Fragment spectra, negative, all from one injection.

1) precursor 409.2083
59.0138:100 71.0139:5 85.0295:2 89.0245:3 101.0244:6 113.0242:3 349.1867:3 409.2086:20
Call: Ion formula probably C18H33O10-. (p = 0.57). CE 27.5.
Peaks: 59.0138 C2H3O2- | 71.0139 C3H3O2- | 101.0244 C4H5O3- | 409.2086 C18H33O10- (precursor)

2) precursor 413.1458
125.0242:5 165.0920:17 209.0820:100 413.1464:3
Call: Ion C19H25O10-, likely [M-H]- of C19H26O10; structure open. (p = 0.98). CE 27.5.
Peaks: 125.0242 C6H5O3- | 165.0920 C10H13O2- | 209.0820 C11H13O4- | 413.1464 C19H25O10- (precursor)

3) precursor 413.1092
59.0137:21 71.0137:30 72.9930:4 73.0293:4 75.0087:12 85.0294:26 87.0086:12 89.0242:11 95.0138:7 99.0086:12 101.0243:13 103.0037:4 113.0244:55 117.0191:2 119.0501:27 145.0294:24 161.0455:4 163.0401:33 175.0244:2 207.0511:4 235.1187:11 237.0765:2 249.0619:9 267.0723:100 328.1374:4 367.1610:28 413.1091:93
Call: The ion is C18H21O11-. (p = 1.00). CE 27.5.
Peaks: 59.0137 C2H3O2- | 71.0137 C3H3O2- | 72.9930 C2HO3- | 73.0293 C3H5O2- | 75.0087 C2H3O3- | 85.0294 C4H5O2- | 87.0086 C3H3O3- | 89.0242 C3H5O3- | 95.0138 C5H3O2- | 99.0086 C4H3O3- | 101.0243 C4H5O3- | 113.0244 C5H5O3- | 119.0501 C8H7O- | 145.0294 C9H5O2- | 161.0455 C6H9O5- | 163.0401 C9H7O3- | 249.0619 C9H13O8- | 267.0723 C9H15O9- | 413.1091 C18H21O11- (precursor)

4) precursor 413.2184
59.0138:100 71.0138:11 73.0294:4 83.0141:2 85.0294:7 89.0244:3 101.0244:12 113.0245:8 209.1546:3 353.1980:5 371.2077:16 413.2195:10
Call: The ion is C21H33O8-. (p = 1.00). CE 27.5.
Peaks: 59.0138 C2H3O2- | 71.0138 C3H3O2- | 85.0294 C4H5O2- | 101.0244 C4H5O3- | 113.0245 C5H5O3- | 353.1980 C19H29O6- loss of C2H4O2 | 371.2077 C19H31O7- loss of C2H2O | 413.2195 C21H33O8- (precursor)

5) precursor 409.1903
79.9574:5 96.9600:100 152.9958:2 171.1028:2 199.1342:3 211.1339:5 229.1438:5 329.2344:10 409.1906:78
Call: Ion C18H33O8S-, likely [M-H]- of C18H34O8S; structure open. (p = 0.99). CE 27.5.
Peaks: 96.9600 HO4S- | 211.1339 C12H19O3- | 329.2344 C18H33O5- loss of SO3 | 409.1906 C18H33O8S- (precursor)
Chance of each structure for C18H34O8S [M-H]-: CCCCCC(O)C(C=CC(O)CCCCCCCC(=O)O)OS(=O)(=O)O (in silico) 0.09 | CCCCCC(OS(=O)(=O)O)C(O)C=CC(O)CCCCCCCC(=O)O (in silico) 0.05 | CCCCCC(O)C=CC(O)C(CCCCCCCC(=O)O)OS(=O)(=O)O (in silico) 0.05 | other 0.81

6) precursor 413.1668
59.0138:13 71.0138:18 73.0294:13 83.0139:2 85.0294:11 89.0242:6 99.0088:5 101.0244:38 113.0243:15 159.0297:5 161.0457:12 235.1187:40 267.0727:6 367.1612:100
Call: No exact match. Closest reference: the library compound, C=CC(C)(C)OC1OC(COC2OCC(O)(CO)C2O)C(O)C(O)C1O ([M+HCOO]- 425.1664), shifted by -12.0000 (-C). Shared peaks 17, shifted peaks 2. That gives C15H28O10 ([M+HCOO]-). CE 27.5.
Peaks: 59.0138 C2H3O2- | 71.0138 C3H3O2- | 73.0294 C3H5O2- | 83.0139 C4H3O2- | 85.0294 C4H5O2- | 89.0242 C3H5O3- | 99.0088 C4H3O3- | 101.0244 C4H5O3- | 113.0243 C5H5O3- | 159.0297 C6H7O5- | 161.0457 C6H9O5- | 235.1187 C10H19O6- | 367.1612 C15H27O10- loss of CH2O2

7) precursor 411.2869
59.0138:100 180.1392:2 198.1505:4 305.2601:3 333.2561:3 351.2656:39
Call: The ion is C22H39N2O5-. (p = 0.96). CE 27.5.
Peaks: 59.0138 C2H3O2- | 198.1505 C11H20NO2- | 351.2656 C20H35N2O3- loss of C2H4O2

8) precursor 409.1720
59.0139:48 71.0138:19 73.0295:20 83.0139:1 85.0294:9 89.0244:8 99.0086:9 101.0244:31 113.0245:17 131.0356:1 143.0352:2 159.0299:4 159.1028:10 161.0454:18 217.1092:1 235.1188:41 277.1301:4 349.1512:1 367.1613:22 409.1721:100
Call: Ion C17H29O11-, likely [M-H]- of C17H30O11; structure open. (p = 0.99). CE 27.5.
Peaks: 59.0139 C2H3O2- | 71.0138 C3H3O2- | 73.0295 C3H5O2- | 85.0294 C4H5O2- | 89.0244 C3H5O3- | 99.0086 C4H3O3- | 101.0244 C4H5O3- | 113.0245 C5H5O3- | 159.0299 C6H7O5- | 159.1028 C8H15O3- | 161.0454 C6H9O5- | 235.1188 C10H19O6- | 277.1301 C12H21O7- | 367.1613 C15H27O10- loss of C2H2O | 409.1721 C17H29O11- (precursor)

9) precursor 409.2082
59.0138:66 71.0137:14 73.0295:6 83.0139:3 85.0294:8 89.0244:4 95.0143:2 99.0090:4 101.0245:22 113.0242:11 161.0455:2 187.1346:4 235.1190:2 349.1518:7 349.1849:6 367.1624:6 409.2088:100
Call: The ion is C18H33O10-. (p = 0.99). CE 27.5.
Peaks: 59.0138 C2H3O2- | 71.0137 C3H3O2- | 73.0295 C3H5O2- | 83.0139 C4H3O2- | 85.0294 C4H5O2- | 89.0244 C3H5O3- | 99.0090 C4H3O3- | 101.0245 C4H5O3- | 113.0242 C5H5O3- | 187.1346 C10H19O3- | 349.1518 C15H25O9- loss of C3H8O | 367.1624 C15H27O10- loss of C3H6 | 409.2088 C18H33O10- (precursor)

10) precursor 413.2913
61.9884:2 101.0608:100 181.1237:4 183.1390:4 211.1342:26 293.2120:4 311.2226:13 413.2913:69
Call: The ion is C23H41O6-. (p = 0.99). CE 27.5.
Peaks: 101.0608 C5H9O2- | 181.1237 C11H17O2- | 211.1342 C12H19O3- | 311.2226 C18H31O4- | 413.2913 C23H41O6- (precursor)

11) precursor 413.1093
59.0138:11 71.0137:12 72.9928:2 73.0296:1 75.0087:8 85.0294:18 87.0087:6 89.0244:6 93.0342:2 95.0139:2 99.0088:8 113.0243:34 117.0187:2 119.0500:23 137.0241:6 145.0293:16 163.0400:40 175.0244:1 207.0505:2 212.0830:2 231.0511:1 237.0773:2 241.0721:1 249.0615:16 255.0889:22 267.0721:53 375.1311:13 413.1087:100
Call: Ion C18H21O11-, likely [M-H]- of C18H22O11; structure open. (p = 0.98). CE 27.5.
Peaks: 59.0138 C2H3O2- | 71.0137 C3H3O2- | 75.0087 C2H3O3- | 85.0294 C4H5O2- | 87.0087 C3H3O3- | 89.0244 C3H5O3- | 95.0139 C5H3O2- | 99.0088 C4H3O3- | 113.0243 C5H5O3- | 119.0500 C8H7O- | 137.0241 C7H5O3- | 145.0293 C9H5O2- | 163.0400 C9H7O3- | 249.0615 C9H13O8- | 267.0721 C9H15O9- | 413.1087 C18H21O11- (precursor)
Chance of each structure for C18H22O11 [M-H]-: O=C(C=Cc1ccc(O)cc1)OCC(O)COC1OC(C(=O)O)C(O)C(O)C1O (in silico) 0.10 | O=C(C=Cc1ccc(O)cc1)OCC(CO)OC1OC(C(=O)O)C(O)C(O)C1O (in silico) 0.03 | other 0.87

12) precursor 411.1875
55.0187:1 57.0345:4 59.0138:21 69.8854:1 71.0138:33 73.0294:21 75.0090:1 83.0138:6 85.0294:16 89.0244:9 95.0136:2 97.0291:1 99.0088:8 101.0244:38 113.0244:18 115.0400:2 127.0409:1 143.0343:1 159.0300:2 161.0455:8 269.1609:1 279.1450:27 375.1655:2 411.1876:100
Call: The ion is C17H31O11-. (p = 1.00). CE 27.5.
Peaks: 57.0345 C3H5O- | 59.0138 C2H3O2- | 71.0138 C3H3O2- | 73.0294 C3H5O2- | 83.0138 C4H3O2- | 85.0294 C4H5O2- | 89.0244 C3H5O3- | 95.0136 C5H3O2- | 99.0088 C4H3O3- | 101.0244 C4H5O3- | 113.0244 C5H5O3- | 115.0400 C5H7O3- | 159.0300 C6H7O5- | 161.0455 C6H9O5- | 279.1450 C12H23O7- | 375.1655 C17H27O9- loss of 2 H2O | 411.1876 C17H31O11- (precursor)

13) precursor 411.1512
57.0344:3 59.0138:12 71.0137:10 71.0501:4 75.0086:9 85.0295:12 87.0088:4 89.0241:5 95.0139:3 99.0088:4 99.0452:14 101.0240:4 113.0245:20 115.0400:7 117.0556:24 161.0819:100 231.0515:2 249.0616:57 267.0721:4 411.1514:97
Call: The ion is C16H27O12-. (p = 0.96). CE 27.5.
Peaks: 59.0138 C2H3O2- | 71.0137 C3H3O2- | 71.0501 C4H7O- | 75.0086 C2H3O3- | 85.0295 C4H5O2- | 87.0088 C3H3O3- | 89.0241 C3H5O3- | 99.0088 C4H3O3- | 99.0452 C5H7O2- | 113.0245 C5H5O3- | 115.0400 C5H7O3- | 117.0556 C5H9O3- | 161.0819 C7H13O4- | 249.0616 C9H13O8- | 411.1514 C16H27O12- (precursor)

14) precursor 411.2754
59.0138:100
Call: Ion C23H39O6-, likely [M-H]- of C23H40O6; structure open. (p = 0.90). CE 27.5.
Peaks: 59.0138 C2H3O2-

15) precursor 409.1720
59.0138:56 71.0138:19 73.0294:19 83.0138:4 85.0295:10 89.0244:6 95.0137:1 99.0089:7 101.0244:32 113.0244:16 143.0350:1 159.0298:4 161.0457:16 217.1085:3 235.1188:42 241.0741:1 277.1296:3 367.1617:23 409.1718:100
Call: Ion C17H29O11-, likely [M-H]- of C17H30O11; structure open. (p = 0.99). CE 27.5.
Peaks: 59.0138 C2H3O2- | 71.0138 C3H3O2- | 73.0294 C3H5O2- | 83.0138 C4H3O2- | 85.0295 C4H5O2- | 89.0244 C3H5O3- | 99.0089 C4H3O3- | 101.0244 C4H5O3- | 113.0244 C5H5O3- | 159.0298 C6H7O5- | 161.0457 C6H9O5- | 217.1085 C10H17O5- | 235.1188 C10H19O6- | 277.1296 C12H21O7- | 367.1617 C15H27O10- loss of C2H2O | 409.1718 C17H29O11- (precursor)

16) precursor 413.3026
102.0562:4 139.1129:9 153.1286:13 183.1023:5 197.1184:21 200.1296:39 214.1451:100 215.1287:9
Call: Ion C22H41N2O5-; neutral C22H42N2O5, RDBE 3; structure open. CE 27.5.
Peaks: 139.1129 C9H15O- | 153.1286 C10H17O- | 183.1023 C10H15O3- | 197.1184 C11H17O3- | 200.1296 C10H18NO3- | 214.1451 C11H20NO3- | 215.1287 C11H19O4-

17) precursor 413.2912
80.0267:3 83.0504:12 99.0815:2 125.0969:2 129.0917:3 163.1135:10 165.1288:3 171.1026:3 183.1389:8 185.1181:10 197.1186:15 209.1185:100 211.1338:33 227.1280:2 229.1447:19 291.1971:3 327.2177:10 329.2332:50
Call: The ion is C23H41O6-. (p = 0.94). CE 27.5.
Peaks: 83.0504 C5H7O- | 163.1135 C11H15O- | 183.1389 C11H19O2- | 185.1181 C10H17O3- | 197.1186 C11H17O3- | 209.1185 C12H17O3- | 211.1338 C12H19O3- | 229.1447 C12H21O4- | 327.2177 C18H31O5- loss of C5H10O | 329.2332 C18H33O5- loss of C5H8O

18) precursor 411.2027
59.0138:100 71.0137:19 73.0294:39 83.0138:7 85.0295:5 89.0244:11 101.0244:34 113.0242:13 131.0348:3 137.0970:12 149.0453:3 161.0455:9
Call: Ion C21H31O8-, likely [M-H]- of C21H32O8; structure open. (p = 0.97). CE 27.5.
Peaks: 59.0138 C2H3O2- | 71.0137 C3H3O2- | 73.0294 C3H5O2- | 83.0138 C4H3O2- | 85.0295 C4H5O2- | 89.0244 C3H5O3- | 101.0244 C4H5O3- | 113.0242 C5H5O3- | 137.0970 C9H13O- | 161.0455 C6H9O5-
Chance of each structure for C21H32O8 [M-H]-: CC(=O)OCC1OC(OC(C)C=CC2C(C)=CC(=O)CC2(C)C)C(O)C(O)C1O 0.29 | CC(=O)OC1C(OC(C)C=CC2C(C)=CC(=O)CC2(C)C)OC(CO)C(O)C1O (in silico) 0.03 | other 0.68

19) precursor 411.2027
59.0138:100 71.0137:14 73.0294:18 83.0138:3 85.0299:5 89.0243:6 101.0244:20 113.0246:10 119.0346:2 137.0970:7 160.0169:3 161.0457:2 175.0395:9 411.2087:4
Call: The ion is C21H31O8-. (p = 1.00). CE 27.5.
Peaks: 59.0138 C2H3O2- | 71.0137 C3H3O2- | 73.0294 C3H5O2- | 85.0299 C4H5O2- | 89.0243 C3H5O3- | 101.0244 C4H5O3- | 113.0246 C5H5O3- | 137.0970 C9H13O- | 175.0395 C10H7O3-

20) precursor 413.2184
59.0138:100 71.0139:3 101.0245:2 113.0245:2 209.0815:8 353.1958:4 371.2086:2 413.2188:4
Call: Ion C21H33O8-, likely [M-H]- of C21H34O8; structure open. (p = 0.97). CE 27.5.
Peaks: 59.0138 C2H3O2- | 209.0815 C11H13O4- | 413.2188 C21H33O8- (precursor)
Chance of each structure for C21H34O8 [M-H]-: CC(=O)OC1C(OC(C)CCC2C(C)=CC(=O)CC2(C)C)OC(CO)C(O)C1O (in silico) 0.10 | other 0.90

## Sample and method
Species named by the depositors: Astragalus membranaceus
Acquired on: Q Exactive
Data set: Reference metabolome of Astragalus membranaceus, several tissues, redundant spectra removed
